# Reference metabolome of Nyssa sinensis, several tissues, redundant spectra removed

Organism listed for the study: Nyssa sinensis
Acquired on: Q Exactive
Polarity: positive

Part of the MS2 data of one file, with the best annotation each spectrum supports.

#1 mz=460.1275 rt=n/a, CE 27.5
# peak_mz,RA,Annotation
58.996,0.056,C2H3S+
85.029,0.070,C4H5O2+
86.007,0.207,C3H4NS+
96.045,0.049,C5H6NO+
97.029,0.059,C5H5O2+
99.045,0.030,
103.055,0.030,
123.045,0.034,
124.040,1.000,C6H6NO2+
131.049,0.105,C9H7O+
132.012,0.087,C4H6NO2S+
144.081,0.048,C10H10N+
149.060,0.125,C9H9O2+
151.039,0.036,
182.028,0.230,C8H8NO2S+
184.042,0.047,C8H10NO2S+
210.058,0.043,C10H12NO2S+
228.033,0.397,C9H10NO4S+
234.058,0.036,
252.070,0.367,C12H14NO3S+
280.066,0.031,
298.075,0.733,C13H16NO5S+
Call: Ion C19H26NO10S+, likely [M+H]+ of C19H25NO10S; structure open. Class: Carboxylic acids and derivatives.
Possible structures for C19H25NO10S [M+H]+ (probability): C=CC1C(OC2OC(CO)C(O)C(O)C2O)OC=C2C(=O)N3C(CC21)SCC3C(=O)O (in silico) (22%); none of these (78%)

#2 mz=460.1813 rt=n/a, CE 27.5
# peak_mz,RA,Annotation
53.039,0.087,C4H5+
55.019,0.090,C3H3O+
69.034,0.280,C4H5O+
73.029,0.078,C3H5O2+
81.034,0.322,C5H5O+
85.029,0.787,C4H5O2+
87.008,0.346,C3H3O3+
97.029,0.336,C5H5O2+
99.045,0.129,C5H7O2+
103.055,0.070,C8H7+
105.019,0.294,C3H5O4+
107.049,0.092,C7H7O+
108.045,0.102,
109.029,0.314,C6H5O2+
127.039,0.548,C6H7O3+
135.081,0.065,C9H11O+
145.050,0.290,C6H9O4+
154.063,0.313,C8H10O3+•
159.029,0.160,C6H7O5+
163.075,0.308,C10H11O2+
195.102,1.000,C11H15O3+
231.050,0.126,C9H11O7+
Call: Ion C20H30NO11+, likely [M+NH4]+ of C20H26O11; structure open.
Possible structures for C20H26O11 [M+NH4]+ (probability): C=CCc1cc(OC)c(OC2OC(COC(=O)CC(=O)O)C(O)C(O)C2O)c(OC)c1 (in silico) (11%); none of these (89%)

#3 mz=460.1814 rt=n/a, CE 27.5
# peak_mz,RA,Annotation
53.039,0.085,C4H5+
55.019,0.106,C3H3O+
69.034,0.250,C4H5O+
73.029,0.084,C3H5O2+
81.034,0.316,C5H5O+
85.029,0.749,C4H5O2+
87.008,0.293,C3H3O3+
97.029,0.270,C5H5O2+
99.044,0.117,C5H7O2+
105.019,0.232,C3H5O4+
107.050,0.350,C7H7O+
108.045,0.086,
109.029,0.284,C6H5O2+
127.039,0.456,C6H7O3+
135.080,0.113,C9H11O+
145.050,0.247,C6H9O4+
159.029,0.180,C6H7O5+
163.039,0.090,C9H7O3+
163.076,0.389,C10H11O2+
167.071,0.146,C9H11O3+
195.102,1.000,C11H15O3+
231.050,0.085,C9H11O7+
Call: Ion C20H30NO11+, likely [M+NH4]+ of C20H26O11; structure open.
Possible structures for C20H26O11 [M+NH4]+ (probability): C=CCc1cc(OC)c(OC2OC(COC(=O)CC(=O)O)C(O)C(O)C2O)c(OC)c1 (in silico) (11%); none of these (89%)

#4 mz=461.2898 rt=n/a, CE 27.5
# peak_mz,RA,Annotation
55.055,0.255,C4H7+
67.055,0.612,C5H7+
69.071,0.188,C5H9+
79.055,0.595,C6H7+
81.034,0.452,C5H5O+
81.071,0.637,C6H9+
83.086,0.229,C6H11+
91.055,0.618,C7H7+
93.070,0.499,C7H9+
95.050,0.291,C6H7O+
95.086,0.261,C7H11+
105.070,0.380,C8H9+
107.086,0.256,C8H11+
119.086,0.246,C9H11+
121.102,0.173,C9H13+
129.070,0.201,C10H9+
131.086,0.318,C10H11+
133.102,0.173,C10H13+
193.123,0.182,C12H17O2+
369.242,0.327,C24H33O3+ (C3H8O3 lost)
443.279,0.287,C27H39O5+ (H2O lost)
461.290,1.000,C27H41O6+ precursor
Call: Composition C27H41O6+; not identified further.

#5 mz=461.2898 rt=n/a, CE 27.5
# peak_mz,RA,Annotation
55.055,0.287,C4H7+
67.055,0.683,C5H7+
69.071,0.201,C5H9+
79.055,0.546,C6H7+
81.034,0.621,C5H5O+
81.071,0.642,C6H9+
83.086,0.288,C6H11+
91.055,0.394,C7H7+
93.070,0.478,C7H9+
95.050,0.325,C6H7O+
95.086,0.240,C7H11+
105.070,0.331,C8H9+
107.086,0.262,C8H11+
119.086,0.169,C9H11+
121.101,0.172,C9H13+
129.070,0.169,C10H9+
131.086,0.247,C10H11+
149.133,0.207,C11H17+
193.123,0.287,C12H17O2+
369.243,0.218,C24H33O3+ (C3H8O3 lost)
443.280,0.209,C27H39O5+ (H2O lost)
461.290,1.000,C27H41O6+ precursor
Call: Composition C27H41O6+; not identified further.

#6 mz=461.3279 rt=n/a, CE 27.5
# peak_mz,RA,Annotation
55.055,0.099,C4H7+
67.055,0.178,C5H7+
69.071,0.096,C5H9+
79.055,0.118,C6H7+
81.071,0.172,C6H9+
91.055,0.135,C7H7+
93.071,0.136,C7H9+
95.086,0.202,C7H11+
105.070,0.131,C8H9+
107.086,0.080,C8H11+
119.086,0.093,C9H11+
123.081,0.131,C8H11O+
131.086,0.084,C10H11+
135.081,0.111,C9H11O+
145.102,0.083,C11H13+
149.097,0.072,C10H13O+
151.076,1.000,C9H11O2+
165.091,0.174,C10H13O2+
176.083,0.105,C11H12O2+•
177.091,0.519,C11H13O2+
191.107,0.991,C12H15O2+
205.123,0.587,C13H17O2+
Call: Composition C28H45O5+; not identified further.

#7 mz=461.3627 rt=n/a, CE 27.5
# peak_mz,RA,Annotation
55.055,0.304,C4H7+
57.071,0.509,C4H9+
67.055,0.244,C5H7+
69.071,0.563,C5H9+
71.086,0.397,C5H11+
81.071,1.000,C6H9+
83.086,0.385,C6H11+
85.102,0.164,C6H13+
95.086,0.623,C7H11+
97.102,0.251,C7H13+
109.065,0.167,C7H9O+
109.102,0.312,C8H13+
123.118,0.193,C9H15+
137.060,0.679,C8H9O2+
151.075,0.259,C9H11O2+
159.117,0.331,C12H15+
173.096,0.761,C12H13O+
187.112,0.642,C13H15O+
205.123,0.165,C13H17O2+
383.331,0.358,C27H43O+ (C2H6O3 lost)
401.341,0.398,
443.353,0.426,C29H47O3+ (H2O lost)
Call: Composition C29H49O4+; not identified further.

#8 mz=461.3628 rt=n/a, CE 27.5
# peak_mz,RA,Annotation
55.055,0.433,C4H7+
57.071,0.763,C4H9+
67.055,0.265,C5H7+
69.071,0.806,C5H9+
71.086,0.451,C5H11+
81.071,1.000,C6H9+
83.086,0.584,C6H11+
85.102,0.309,C6H13+
91.055,0.231,C7H7+
93.070,0.240,C7H9+
95.086,0.671,C7H11+
97.102,0.426,C7H13+
99.045,0.279,C5H7O2+
109.102,0.311,C8H13+
111.117,0.260,C8H15+
121.101,0.260,C9H13+
127.039,0.566,C6H7O3+
137.060,0.726,C8H9O2+
173.096,0.351,C12H13O+
183.065,0.625,C9H11O4+
401.342,0.861,C27H45O2+ (C2H4O2 lost)
419.352,0.261,C27H47O3+ (C2H2O lost)
Call: Composition C29H49O4+; not identified further.

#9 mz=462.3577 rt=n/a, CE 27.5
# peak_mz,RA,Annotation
55.055,0.040,C4H7+
67.055,0.194,C5H7+
69.071,0.089,C5H9+
79.055,0.173,C6H7+
81.071,1.000,C6H9+
83.050,0.041,C5H7O+
83.086,0.053,C6H11+
91.055,0.126,C7H7+
93.070,0.097,C7H9+
95.086,0.212,C7H11+
105.071,0.155,C8H9+
107.086,0.148,C8H11+
109.102,0.250,C8H13+
123.117,0.041,C9H15+
131.086,0.036,
133.101,0.296,C10H13+
137.132,0.096,C10H17+
151.112,0.225,C10H15O+
169.122,0.077,C10H17O2+
215.128,0.041,C11H19O4+
273.184,0.042,C18H25O2+
291.195,0.101,C18H27O3+
Call: Ion C28H48NO4+, likely [M+NH4]+ of C28H44O4; structure open.

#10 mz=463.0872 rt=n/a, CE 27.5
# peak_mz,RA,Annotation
73.029,0.027,C3H5O2+
85.029,0.081,C4H5O2+
113.024,0.043,C5H5O3+
121.029,0.030,C7H5O2+
153.018,0.040,C7H5O4+
287.055,1.000,C15H11O6+
288.058,0.020,
Call: Putatively Kaempferol 3-glucuronide (C21H18O12, [M+H]+): O=C(O)C1OC(Oc2c(-c3ccc(O)cc3)oc3cc(O)cc(O)c3c2=O)C(O)C(O)C1O Regioisomers cannot be ruled out by MS2.

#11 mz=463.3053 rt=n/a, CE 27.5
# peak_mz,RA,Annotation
55.055,0.245,C4H7+
67.055,0.852,C5H7+
69.071,0.283,C5H9+
79.055,0.582,C6H7+
81.071,1.000,C6H9+
83.086,0.199,C6H11+
91.055,0.421,C7H7+
93.070,0.757,C7H9+
95.086,0.297,C7H11+
105.070,0.220,C8H9+
107.086,0.413,C8H11+
117.070,0.159,C9H9+
119.086,0.135,C9H11+
121.101,0.233,C9H13+
131.086,0.214,C10H11+
133.101,0.147,C10H13+
135.117,0.164,C10H15+
149.133,0.418,C11H17+
159.117,0.192,C12H15+
195.138,0.165,C12H19O2+
445.293,0.143,
463.306,0.636,C27H43O6+ precursor
Call: Composition C27H43O6+; not identified further.

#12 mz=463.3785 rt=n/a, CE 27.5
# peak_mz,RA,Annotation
55.055,0.130,C4H7+
57.071,0.322,C4H9+
67.055,0.077,C5H7+
69.071,0.233,C5H9+
71.086,0.241,C5H11+
81.071,0.188,C6H9+
83.086,0.164,C6H11+
85.102,0.153,C6H13+
95.086,0.165,C7H11+
97.102,0.095,C7H13+
109.065,0.131,C7H9O+
109.102,0.076,C8H13+
123.081,0.091,C8H11O+
125.060,0.157,C7H9O2+
127.076,0.424,C7H11O2+
139.076,1.000,C8H11O2+
177.091,0.152,C11H13O2+
319.299,0.135,C22H39O+
347.331,0.182,C24H43O+
417.374,0.180,C28H49O2+ (CH2O2 lost)
445.368,0.457,C29H49O3+ (H2O lost)
463.378,0.320,C29H51O4+ precursor
Call: Composition C29H51O4+; not identified further.

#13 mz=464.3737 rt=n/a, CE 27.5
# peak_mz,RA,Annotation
55.055,0.161,C4H7+
67.055,0.153,C5H7+
69.071,0.100,C5H9+
79.055,0.194,C6H7+
81.071,1.000,C6H9+
83.086,0.106,C6H11+
91.055,0.053,C7H7+
93.071,0.077,C7H9+
95.086,0.238,C7H11+
97.102,0.165,C7H13+
105.070,0.084,C8H9+
107.086,0.347,C8H11+
109.102,0.077,C8H13+
119.086,0.053,C9H11+
125.096,0.126,C8H13O+
133.102,0.063,C10H13+
137.132,0.124,C10H17+
145.102,0.066,C11H13+
147.117,0.058,C11H15+
171.138,0.100,C10H19O2+
189.112,0.194,C9H17O4+
275.201,0.375,C18H27O2+
Call: Composition C28H50NO4+; not identified further.

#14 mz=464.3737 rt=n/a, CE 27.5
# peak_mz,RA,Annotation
55.055,0.188,C4H7+
57.071,0.084,C4H9+
59.050,0.066,C3H7O+
67.055,0.268,C5H7+
69.071,0.135,C5H9+
79.055,0.160,C6H7+
81.071,1.000,C6H9+
83.050,0.070,
85.065,0.068,C5H9O+
91.055,0.102,C7H7+
93.070,0.131,C7H9+
95.086,0.205,C7H11+
105.070,0.191,C8H9+
107.086,0.151,C8H11+
109.102,0.146,C8H13+
119.086,0.093,C9H11+
121.102,0.081,C9H13+
133.102,0.165,C10H13+
135.117,0.081,C10H15+
137.132,0.114,C10H17+
171.138,0.122,C10H19O2+
181.122,0.130,C11H17O2+
Call: Composition C28H50NO4+; not identified further.

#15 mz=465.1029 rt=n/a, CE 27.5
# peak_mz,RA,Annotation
61.029,0.022,C2H5O2+
69.034,0.028,C4H5O+
85.029,0.091,C4H5O2+
97.029,0.034,C5H5O2+
137.024,0.044,C7H5O3+
153.018,0.045,C7H5O4+
165.018,0.023,C8H5O4+
201.055,0.026,C12H9O3+
229.050,0.054,C13H9O4+
257.045,0.036,C14H9O5+
303.050,1.000,C15H11O7+
Call: Level 2: Hyperoside | C21H20O12 | [M+H]+ | Oc1cc(O)c2c(=O)c(OC3OC(CO)C(O)C(O)C3O)c(-c3ccc(O)c(O)c3)oc2c1 Ambiguous: Isoquercitroside (O=c1c(OC2OC(C(O)CO)C(O)C2O)c(-c2ccc(O)c(O)c2)oc2cc(O)cc(O)c12) fits too.

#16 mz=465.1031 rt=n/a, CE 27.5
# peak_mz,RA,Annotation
61.029,0.026,C2H5O2+
69.034,0.024,C4H5O+
81.034,0.023,C5H5O+
85.029,0.096,C4H5O2+
97.029,0.041,C5H5O2+
127.039,0.021,C6H7O3+
137.023,0.051,C7H5O3+
153.018,0.058,C7H5O4+
153.128,0.041,
163.039,0.020,C9H7O3+
201.055,0.022,C12H9O3+
219.102,0.022,
229.050,0.054,C13H9O4+
257.045,0.029,C14H9O5+
303.050,1.000,C15H11O7+
304.053,0.021,
Call: [M+H]+ of Hyperoside (C21H20O12); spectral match. C1(O)C(CO)OC(Oc2c(-c3ccc(O)c(O)c3)oc3cc(O)cc(O)c3c2=O)C(O)C1O Ambiguous: Isoquercitroside (O=c1c(OC2OC(C(O)CO)C(O)C2O)c(-c2ccc(O)c(O)c2)oc2cc(O)cc(O)c12) fits too.

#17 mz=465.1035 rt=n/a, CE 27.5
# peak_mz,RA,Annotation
73.029,0.026,
85.029,0.023,
137.023,0.039,
153.018,0.057,C7H5O4+
165.018,0.024,
201.055,0.024,
229.050,0.062,C13H9O4+
257.045,0.032,
303.050,1.000,C15H11O7+
355.045,0.025,
Call: Composition C21H21O12+; not identified further. Class: Flavonoids.

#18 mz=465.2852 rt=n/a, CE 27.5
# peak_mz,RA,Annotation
55.055,0.322,C4H7+
57.034,0.221,C3H5O+
67.055,1.000,C5H7+
69.071,0.235,C5H9+
79.055,0.798,C6H7+
81.034,0.666,C5H5O+
81.071,0.648,C6H9+
83.050,0.226,C5H7O+
83.086,0.236,C6H11+
85.029,0.316,C4H5O2+
91.055,0.652,C7H7+
93.070,0.819,C7H9+
95.050,0.450,C6H7O+
95.086,0.241,C7H11+
105.070,0.393,C8H9+
107.086,0.473,C8H11+
119.086,0.299,C9H11+
135.117,0.573,C10H15+
193.123,0.569,C12H17O2+
211.133,0.648,C12H19O3+
303.050,0.413,
465.286,0.804,C26H41O7+ precursor
Call: Composition C26H41O7+; not identified further.

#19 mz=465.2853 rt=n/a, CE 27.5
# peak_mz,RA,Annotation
55.055,0.400,C4H7+
57.034,0.249,C3H5O+
67.055,1.000,C5H7+
69.071,0.252,C5H9+
79.055,0.911,C6H7+
81.034,0.736,C5H5O+
81.071,0.641,C6H9+
83.050,0.263,C5H7O+
83.086,0.348,C6H11+
85.029,0.366,C4H5O2+
91.055,0.777,C7H7+
93.071,0.909,C7H9+
95.050,0.496,C6H7O+
95.086,0.210,C7H11+
105.070,0.355,C8H9+
107.086,0.481,C8H11+
119.086,0.279,C9H11+
135.117,0.659,C10H15+
175.112,0.214,C12H15O+
193.123,0.699,C12H17O2+
211.133,0.787,C12H19O3+
465.285,0.904,C26H41O7+ precursor
Call: Composition C26H41O7+; not identified further.

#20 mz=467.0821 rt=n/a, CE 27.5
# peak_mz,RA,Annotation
79.019,0.061,C5H3O+
125.024,0.029,
143.034,0.061,C6H7O4+
153.018,1.000,C7H5O4+
Call: Composition C20H19O13+; not identified further.

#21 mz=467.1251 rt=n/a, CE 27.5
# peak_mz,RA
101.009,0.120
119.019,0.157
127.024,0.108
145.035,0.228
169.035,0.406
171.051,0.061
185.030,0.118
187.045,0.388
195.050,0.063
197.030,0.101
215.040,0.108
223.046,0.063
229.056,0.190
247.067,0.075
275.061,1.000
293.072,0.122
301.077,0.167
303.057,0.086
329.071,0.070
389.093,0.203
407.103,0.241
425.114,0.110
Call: Not annotated.

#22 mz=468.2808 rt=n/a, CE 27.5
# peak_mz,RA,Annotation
55.055,0.175,C4H7+
57.034,0.200,C3H5O+
57.071,0.166,C4H9+
61.029,0.192,C2H5O2+
69.034,0.445,C4H5O+
69.071,0.339,C5H9+
73.029,0.736,C3H5O2+
79.055,0.126,C6H7+
81.071,0.130,C6H9+
83.086,0.733,C6H11+
85.029,1.000,C4H5O2+
97.029,0.687,C5H5O2+
97.065,0.133,C6H9O+
115.039,0.282,C5H7O3+
127.039,0.278,C6H7O3+
133.050,0.384,C5H9O4+
145.029,0.151,C9H5O2+
145.050,0.376,C6H9O4+
157.159,0.553,C10H21O+
163.039,0.732,C9H7O3+
241.087,0.886,C15H13O3+
259.098,0.543,
Call: Ion C21H42NO10+, likely [M+NH4]+ of C21H38O10; structure open.
Possible structures for C21H38O10 [M+NH4]+ (probability): CC(C)=CCCC(C)CCOC1OC(COC2OCC(O)C(O)C2O)C(O)C(O)C1O (17%); none of these (83%)

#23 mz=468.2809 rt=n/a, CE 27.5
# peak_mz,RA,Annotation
55.055,0.138,C4H7+
57.034,0.309,C3H5O+
57.071,0.155,C4H9+
59.050,0.067,C3H7O+
69.034,0.958,C4H5O+
69.071,0.191,C5H9+
81.071,0.210,C6H9+
83.086,0.525,C6H11+
85.029,0.741,C4H5O2+
87.045,0.524,C4H7O2+
95.086,0.079,C7H11+
97.029,0.776,C5H5O2+
97.102,0.082,C7H13+
115.039,0.975,C5H7O3+
127.039,0.110,C6H7O3+
133.050,1.000,C5H9O4+
145.050,0.125,C6H9O4+
150.076,0.115,C5H12NO4+
153.019,0.101,C7H5O4+
157.159,0.341,C10H21O+
235.170,0.096,C15H23O2+
277.093,0.070,
Call: Ion C21H42NO10+, likely [M+NH4]+ of C21H38O10; structure open.

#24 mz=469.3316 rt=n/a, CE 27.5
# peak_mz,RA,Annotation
81.071,0.548,C6H9+
91.055,0.343,C7H7+
93.070,0.441,C7H9+
95.086,0.570,C7H11+
97.065,0.494,
105.070,0.753,C8H9+
107.086,0.670,C8H11+
109.102,0.350,C8H13+
119.086,1.000,C9H11+
121.102,0.549,C9H13+
131.086,0.491,C10H11+
133.101,0.583,C10H13+
145.101,0.808,C11H13+
159.117,0.498,C12H15+
163.039,0.440,
185.133,0.379,C14H17+
187.148,0.611,C14H19+
199.149,0.426,C15H19+
201.164,0.451,C15H21+
213.164,0.383,C16H21+
259.097,0.940,
405.315,0.553,C29H41O+ (CH2O2 + H2O lost)
Call: Level 3: related to the [M+H-H2O]+ ion of Asiatic Acid, CC1CCC2(C(=O)O)CCC3(C)C(=CCC4C5(C)CC(O)C(O)C(C)(CO)C5CCC43C)C2C1C, with -H2 (-2.0157 Da). That gives C30H45O4+. Treat the relationship as a lead only.

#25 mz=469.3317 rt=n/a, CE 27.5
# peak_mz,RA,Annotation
81.071,0.431,C6H9+
91.055,0.257,C7H7+
93.071,0.399,C7H9+
95.086,0.510,C7H11+
97.065,0.293,C6H9O+
105.070,0.763,C8H9+
107.086,0.647,C8H11+
109.102,0.261,C8H13+
119.086,1.000,C9H11+
121.101,0.451,C9H13+
131.086,0.475,C10H11+
133.101,0.531,C10H13+
145.101,0.594,C11H13+
147.117,0.281,C11H15+
159.117,0.422,C12H15+
173.133,0.372,C13H17+
175.148,0.267,C13H19+
187.148,0.647,C14H19+
199.148,0.314,C15H19+
201.164,0.418,C15H21+
205.159,0.376,C14H21O+
405.315,0.412,C29H41O+ (CH2O2 + H2O lost)
Call: Ion C30H45O4+, likely [M+H]+ of C30H44O4; structure open. Class: Prenol lipids.
Possible structures for C30H44O4 [M+H]+ (probability): CC1(C(=O)O)CCC2(C)CCC3(C)C(=C2C1)CC(=O)C1C2(C)CCC(=O)C(C)(C)C2CCC13C (8%); CC1(C)CCC23CCC4(C)C(CCC5C6(C)CC(=O)C(=O)C(C)(C)C6CCC54C)C2C1OC3=O (3%); none of these (89%)
